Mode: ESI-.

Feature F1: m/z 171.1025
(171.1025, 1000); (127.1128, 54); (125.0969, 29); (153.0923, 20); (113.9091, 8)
Ion formula C9H15O3-; adduct and structure open. Confidence 1.00. CE 27.5.
Fragment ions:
171.1025: C9H15O3- precursor
153.0923: C9H13O2- (H2O lost)
127.1128: C8H15O- (CO2 lost)
125.0969: C8H13O- (CH2O2 lost)

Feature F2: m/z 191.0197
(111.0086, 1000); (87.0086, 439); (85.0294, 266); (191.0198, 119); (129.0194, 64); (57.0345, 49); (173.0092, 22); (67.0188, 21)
C6H8O7, seen as [M-H]-. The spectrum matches Citric acid, O=C(O)CC(O)(CC(=O)O)C(=O)O (MSI level 2). A positional isomer or stereoisomer could give the same spectrum. Compound class: Organic acids and derivatives / Carboxylic acids and derivatives. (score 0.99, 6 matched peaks). CE 27.5.
Fragment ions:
191.0198: C6H7O7- precursor
173.0092: C6H5O6- (H2O lost)
129.0194: C5H5O4- (CH2O3 lost)
111.0086: C5H3O3- (CH4O4 lost)
87.0086: C3H3O3- (C3H4O4 lost)
85.0294: C4H5O2- (C2H2O5 lost)
57.0345: C3H5O- (C3H2O6 lost)

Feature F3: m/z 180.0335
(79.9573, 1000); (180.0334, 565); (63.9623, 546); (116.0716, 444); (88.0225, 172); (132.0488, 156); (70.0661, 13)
C5H10NO4S-; most likely C5H11NO4S as [M-H]-. No structure assigned. Confidence 0.97. CE 27.5.
Fragment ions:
180.0334: C5H10NO4S- precursor
116.0716: C5H10NO2- (O2S lost)
88.0225: C3H6NS- (C2H4O4 lost)
Candidates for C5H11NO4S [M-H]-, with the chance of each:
CC(C)C(N)C(=O)S(=O)(=O)O (in silico): 19%
diethylamino(oxo)methanesulfonic acid, CCN(CC)C(=O)S(=O)(=O)O: 5%
Acamprosate, CC(=O)NCCCS(=O)(=O)O: 4%
other: 72%

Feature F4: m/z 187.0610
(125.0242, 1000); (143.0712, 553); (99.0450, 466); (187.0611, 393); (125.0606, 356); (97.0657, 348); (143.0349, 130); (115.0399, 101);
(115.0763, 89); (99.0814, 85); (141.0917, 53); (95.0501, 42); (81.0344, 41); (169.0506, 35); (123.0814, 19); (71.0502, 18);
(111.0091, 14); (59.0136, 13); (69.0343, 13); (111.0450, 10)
Ion formula C8H11O5-; adduct and structure open. Confidence 1.00. CE 27.5.
Fragment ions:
187.0611: C8H11O5- precursor
143.0712: C7H11O3- (CO2 lost)
143.0349: C6H7O4- (C2H4O lost)
125.0606: C7H9O2- (CH2O3 lost)
125.0242: C6H5O3- (C2H6O2 lost)
115.0763: C6H11O2- (C2O3 lost)
115.0399: C5H7O3- (C3H4O2 lost)
99.0814: C6H11O- (C2O4 lost)
99.0450: C5H7O2- (C3H4O3 lost)
97.0657: C6H9O- (C2H2O4 lost)
95.0501: C6H7O- (C2H4O4 lost)
81.0344: C5H5O- (C3H6O4 lost)

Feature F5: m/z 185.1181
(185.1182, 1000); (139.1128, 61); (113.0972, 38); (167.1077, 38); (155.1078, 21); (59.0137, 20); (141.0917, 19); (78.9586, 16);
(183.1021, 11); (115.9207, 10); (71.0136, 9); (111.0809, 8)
Ion formula C10H17O3-; adduct and structure open. Confidence 0.98. CE 27.5.
Fragment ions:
185.1182: C10H17O3- precursor
167.1077: C10H15O2- (H2O lost)
155.1078: C9H15O2- (CH2O lost)
141.0917: C8H13O2- (C2H4O lost)
139.1128: C9H15O- (CH2O2 lost)
113.0972: C7H13O- (C3H4O2 lost)
111.0809: C7H11O- (C3H6O2 lost)
71.0136: C3H3O2- (C7H14O lost)
59.0137: C2H3O2- (C8H14O lost)

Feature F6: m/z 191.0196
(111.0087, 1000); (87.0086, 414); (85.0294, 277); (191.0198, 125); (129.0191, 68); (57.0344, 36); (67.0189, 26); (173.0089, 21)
[M-H]-, C6H8O7, OC(=O)C(O)(CC(=O)O)CC(=O)O, Citric acid [level 2]. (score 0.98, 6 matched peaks). CE 27.5.
Fragment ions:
191.0198: C6H7O7- precursor
173.0089: C6H5O6- (H2O lost)
129.0191: C5H5O4- (CH2O3 lost)
111.0087: C5H3O3- (CH4O4 lost)
87.0086: C3H3O3- (C3H4O4 lost)
85.0294: C4H5O2- (C2H2O5 lost)
57.0344: C3H5O- (C3H2O6 lost)

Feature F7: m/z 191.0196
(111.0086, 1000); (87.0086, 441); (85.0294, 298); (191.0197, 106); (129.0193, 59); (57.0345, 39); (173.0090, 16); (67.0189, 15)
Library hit: Citric acid; C6H8O7; [M-H]-; O=C(O)CC(O)(CC(=O)O)C(=O)O. Regioisomers cannot be ruled out by MS2. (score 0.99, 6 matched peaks). CE 27.5.
Fragment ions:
191.0197: C6H7O7- precursor
173.0090: C6H5O6- (H2O lost)
129.0193: C5H5O4- (CH2O3 lost)
111.0086: C5H3O3- (CH4O4 lost)
87.0086: C3H3O3- (C3H4O4 lost)
85.0294: C4H5O2- (C2H2O5 lost)
57.0345: C3H5O- (C3H2O6 lost)

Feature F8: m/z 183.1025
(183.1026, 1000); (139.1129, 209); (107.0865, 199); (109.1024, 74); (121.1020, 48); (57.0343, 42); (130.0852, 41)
Ion formula C10H15O3-; adduct and structure open. Confidence 1.00. CE 27.5.
Fragment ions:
183.1026: C10H15O3- precursor
139.1129: C9H15O- (CO2 lost)
121.1020: C9H13- (CH2O3 lost)
109.1024: C8H13- (C2H2O3 lost)
107.0865: C8H11- (C2H4O3 lost)
57.0343: C3H5O- (C7H10O2 lost)

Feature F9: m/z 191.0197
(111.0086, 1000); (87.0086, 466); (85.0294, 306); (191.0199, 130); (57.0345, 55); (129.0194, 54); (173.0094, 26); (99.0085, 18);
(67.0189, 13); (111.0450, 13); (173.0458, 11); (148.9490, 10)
[M-H]-, C6H8O7, O=C(O)C(O)(CC(=O)O)CC(=O)O, Citric acid [level 2]. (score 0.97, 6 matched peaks). CE 27.5.
Fragment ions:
191.0199: C6H7O7- precursor
173.0094: C6H5O6- (H2O lost)
129.0194: C5H5O4- (CH2O3 lost)
111.0086: C5H3O3- (CH4O4 lost)
87.0086: C3H3O3- (C3H4O4 lost)
85.0294: C4H5O2- (C2H2O5 lost)
57.0345: C3H5O- (C3H2O6 lost)

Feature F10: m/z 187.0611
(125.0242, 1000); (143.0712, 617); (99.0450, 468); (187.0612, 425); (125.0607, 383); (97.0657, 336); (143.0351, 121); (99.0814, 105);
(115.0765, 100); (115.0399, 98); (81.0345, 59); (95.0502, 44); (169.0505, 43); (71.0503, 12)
Ion formula C8H11O5-; adduct and structure open. Confidence 1.00. CE 27.5.
Fragment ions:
187.0612: C8H11O5- precursor
169.0505: C8H9O4- (H2O lost)
143.0712: C7H11O3- (CO2 lost)
143.0351: C6H7O4- (C2H4O lost)
125.0607: C7H9O2- (CH2O3 lost)
125.0242: C6H5O3- (C2H6O2 lost)
115.0765: C6H11O2- (C2O3 lost)
115.0399: C5H7O3- (C3H4O2 lost)
99.0814: C6H11O- (C2O4 lost)
99.0450: C5H7O2- (C3H4O3 lost)
97.0657: C6H9O- (C2H2O4 lost)
95.0502: C6H7O- (C2H4O4 lost)
81.0345: C5H5O- (C3H6O4 lost)

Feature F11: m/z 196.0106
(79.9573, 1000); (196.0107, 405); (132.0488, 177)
C5H10NO3S2-; most likely C5H11NO3S2 as [M-H]-. No structure assigned. Confidence 0.96. CE 27.5.
Fragment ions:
196.0107: C5H10NO3S2- precursor
132.0488: C5H10NOS- (O2S lost)
Candidates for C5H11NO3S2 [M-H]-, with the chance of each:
CCN(CC)C(=S)S(=O)(=O)O (in silico): 15%
other: 85%

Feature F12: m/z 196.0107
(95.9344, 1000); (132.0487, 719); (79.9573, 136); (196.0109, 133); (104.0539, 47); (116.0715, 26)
C5H10NO3S2-; most likely C5H11NO3S2 as [M-H]-. No structure assigned. Confidence 0.91. CE 27.5.
Fragment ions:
196.0109: C5H10NO3S2- precursor
132.0487: C5H10NOS- (O2S lost)
104.0539: C4H10NS- (CO3S lost)

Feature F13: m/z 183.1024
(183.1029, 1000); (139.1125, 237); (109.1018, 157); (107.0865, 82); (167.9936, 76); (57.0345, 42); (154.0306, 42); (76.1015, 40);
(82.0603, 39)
Ion formula C10H15O3-; adduct and structure open. Confidence 1.00. CE 27.5.
Fragment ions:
183.1029: C10H15O3- precursor
139.1125: C9H15O- (CO2 lost)
109.1018: C8H13- (C2H2O3 lost)
107.0865: C8H11- (C2H4O3 lost)
57.0345: C3H5O- (C7H10O2 lost)

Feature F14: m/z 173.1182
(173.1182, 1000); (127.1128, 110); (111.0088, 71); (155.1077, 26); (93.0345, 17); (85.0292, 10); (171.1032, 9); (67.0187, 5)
Ion formula C9H17O3-; adduct and structure open. Confidence 1.00. CE 27.5.
Fragment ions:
173.1182: C9H17O3- precursor
155.1077: C9H15O2- (H2O lost)
127.1128: C8H15O- (CH2O2 lost)
93.0345: C6H5O- (C3H12O2 lost)
85.0292: C4H5O2- (C5H12O lost)
67.0187: C4H3O- (C5H14O2 lost)

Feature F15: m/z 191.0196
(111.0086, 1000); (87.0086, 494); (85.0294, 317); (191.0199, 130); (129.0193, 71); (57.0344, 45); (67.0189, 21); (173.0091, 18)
Neutral formula C6H8O7 ([M-H]-); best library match Citric acid, SMILES O=C(O)CC(O)(CC(=O)O)C(=O)O. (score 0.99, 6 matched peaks). CE 27.5.
Fragment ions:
191.0199: C6H7O7- precursor
173.0091: C6H5O6- (H2O lost)
129.0193: C5H5O4- (CH2O3 lost)
111.0086: C5H3O3- (CH4O4 lost)
87.0086: C3H3O3- (C3H4O4 lost)
85.0294: C4H5O2- (C2H2O5 lost)
57.0344: C3H5O- (C3H2O6 lost)

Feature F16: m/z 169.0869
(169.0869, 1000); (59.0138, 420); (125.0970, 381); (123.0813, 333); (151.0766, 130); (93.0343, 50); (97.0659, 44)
Tentative composition C9H13O3-. Confidence 0.79. CE 27.5.
Fragment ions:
169.0869: C9H13O3- precursor
151.0766: C9H11O2- (H2O lost)
125.0970: C8H13O- (CO2 lost)
123.0813: C8H11O- (CH2O2 lost)
97.0659: C6H9O- (C3H4O2 lost)
93.0343: C6H5O- (C3H8O2 lost)
59.0138: C2H3O2- (C7H10O lost)

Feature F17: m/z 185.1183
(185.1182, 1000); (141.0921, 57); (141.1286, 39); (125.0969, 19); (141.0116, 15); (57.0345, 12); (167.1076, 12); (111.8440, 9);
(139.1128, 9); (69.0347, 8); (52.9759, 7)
Ion formula C10H17O3-; adduct and structure open. Confidence 1.00. CE 27.5.
Fragment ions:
185.1182: C10H17O3- precursor
167.1076: C10H15O2- (H2O lost)
141.1286: C9H17O- (CO2 lost)
141.0921: C8H13O2- (C2H4O lost)
139.1128: C9H15O- (CH2O2 lost)
125.0969: C8H13O- (C2H4O2 lost)
69.0347: C4H5O- (C6H12O2 lost)
57.0345: C3H5O- (C7H12O2 lost)

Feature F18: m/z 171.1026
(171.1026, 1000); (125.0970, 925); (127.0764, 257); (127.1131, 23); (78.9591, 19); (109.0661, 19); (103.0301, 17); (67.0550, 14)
Tentative composition C9H15O3-. Confidence 0.89. CE 27.5.
Fragment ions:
171.1026: C9H15O3- precursor
127.0764: C7H11O2- (C2H4O lost)
125.0970: C8H13O- (CH2O2 lost)

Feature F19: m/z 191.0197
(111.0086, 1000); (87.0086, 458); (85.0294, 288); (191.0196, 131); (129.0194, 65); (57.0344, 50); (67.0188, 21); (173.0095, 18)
[M-H]- of Citric acid (C6H8O7); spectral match. O=C(O)CC(O)(CC(=O)O)C(=O)O. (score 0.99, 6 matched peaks). CE 27.5.
Fragment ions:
191.0196: C6H7O7- precursor
173.0095: C6H5O6- (H2O lost)
129.0194: C5H5O4- (CH2O3 lost)
111.0086: C5H3O3- (CH4O4 lost)
87.0086: C3H3O3- (C3H4O4 lost)
85.0294: C4H5O2- (C2H2O5 lost)
57.0344: C3H5O- (C3H2O6 lost)

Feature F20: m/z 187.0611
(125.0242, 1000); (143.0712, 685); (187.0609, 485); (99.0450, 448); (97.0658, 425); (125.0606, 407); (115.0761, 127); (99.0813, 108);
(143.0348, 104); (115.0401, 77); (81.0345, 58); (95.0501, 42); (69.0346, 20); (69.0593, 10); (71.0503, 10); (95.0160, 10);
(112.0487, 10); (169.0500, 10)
Ion formula C8H11O5-; adduct and structure open. Confidence 1.00. CE 27.5.
Fragment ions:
187.0609: C8H11O5- precursor
143.0712: C7H11O3- (CO2 lost)
143.0348: C6H7O4- (C2H4O lost)
125.0606: C7H9O2- (CH2O3 lost)
125.0242: C6H5O3- (C2H6O2 lost)
115.0761: C6H11O2- (C2O3 lost)
115.0401: C5H7O3- (C3H4O2 lost)
99.0813: C6H11O- (C2O4 lost)
99.0450: C5H7O2- (C3H4O3 lost)
97.0658: C6H9O- (C2H2O4 lost)
95.0501: C6H7O- (C2H4O4 lost)
81.0345: C5H5O- (C3H6O4 lost)

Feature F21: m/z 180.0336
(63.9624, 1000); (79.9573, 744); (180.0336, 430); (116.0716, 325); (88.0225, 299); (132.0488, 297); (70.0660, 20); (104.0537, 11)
C5H10NO4S-; most likely C5H11NO4S as [M-H]-. No structure assigned. Confidence 0.93. CE 27.5.
Fragment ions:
180.0336: C5H10NO4S- precursor
116.0716: C5H10NO2- (O2S lost)
88.0225: C3H6NS- (C2H4O4 lost)
Candidates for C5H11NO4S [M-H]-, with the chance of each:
CC(C)C(N)C(=O)S(=O)(=O)O (in silico): 19%
diethylamino(oxo)methanesulfonic acid, CCN(CC)C(=O)S(=O)(=O)O: 5%
Acamprosate, CC(=O)NCCCS(=O)(=O)O: 4%
other: 72%

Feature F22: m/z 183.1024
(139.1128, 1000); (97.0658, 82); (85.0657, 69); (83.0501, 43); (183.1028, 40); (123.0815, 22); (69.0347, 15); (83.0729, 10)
Ion formula C10H15O3-; adduct and structure open. Confidence 1.00. CE 27.5.
Fragment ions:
183.1028: C10H15O3- precursor
139.1128: C9H15O- (CO2 lost)
97.0658: C6H9O- (C4H6O2 lost)
85.0657: C5H9O- (C5H6O2 lost)
83.0501: C5H7O- (C5H8O2 lost)

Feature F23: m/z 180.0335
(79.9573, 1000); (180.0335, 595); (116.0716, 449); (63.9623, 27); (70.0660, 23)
C5H10NO4S-; most likely C5H11NO4S as [M-H]-. No structure assigned. Confidence 0.98. CE 27.5.
Fragment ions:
180.0335: C5H10NO4S- precursor
116.0716: C5H10NO2- (O2S lost)
Candidates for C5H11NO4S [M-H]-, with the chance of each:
CC(C)C(N)C(=O)S(=O)(=O)O (in silico): 19%
diethylamino(oxo)methanesulfonic acid, CCN(CC)C(=O)S(=O)(=O)O: 5%
Acamprosate, CC(=O)NCCCS(=O)(=O)O: 4%
other: 72%

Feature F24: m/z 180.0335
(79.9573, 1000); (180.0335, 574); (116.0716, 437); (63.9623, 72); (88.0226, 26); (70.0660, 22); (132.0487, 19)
C5H10NO4S-; most likely C5H11NO4S as [M-H]-. No structure assigned. Confidence 0.98. CE 27.5.
Fragment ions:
180.0335: C5H10NO4S- precursor
116.0716: C5H10NO2- (O2S lost)
Candidates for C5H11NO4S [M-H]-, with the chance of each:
CC(C)C(N)C(=O)S(=O)(=O)O (in silico): 19%
diethylamino(oxo)methanesulfonic acid, CCN(CC)C(=O)S(=O)(=O)O: 5%
Acamprosate, CC(=O)NCCCS(=O)(=O)O: 4%
other: 72%

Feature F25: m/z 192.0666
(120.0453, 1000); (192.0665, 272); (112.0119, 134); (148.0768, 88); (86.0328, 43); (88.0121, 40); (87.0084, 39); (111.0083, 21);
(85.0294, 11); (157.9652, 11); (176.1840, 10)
C10H10NO3-; most likely C10H11NO3 as [M-H]-. No structure assigned. Confidence 1.00. CE 27.5.
Fragment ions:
192.0665: C10H10NO3- precursor
148.0768: C9H10NO- (CO2 lost)
120.0453: C7H6NO- (C3H4O2 lost)
Candidates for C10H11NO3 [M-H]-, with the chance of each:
Betamipron, O=C(O)CCNC(=O)c1ccccc1: 22%
N-Benzoyl-DL-alanine, CC(NC(=O)c1ccccc1)C(=O)O: 4%
other: 74%

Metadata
Study organism: Selaginella moellendorffii
Mass spectrometer: Q Exactive
Study: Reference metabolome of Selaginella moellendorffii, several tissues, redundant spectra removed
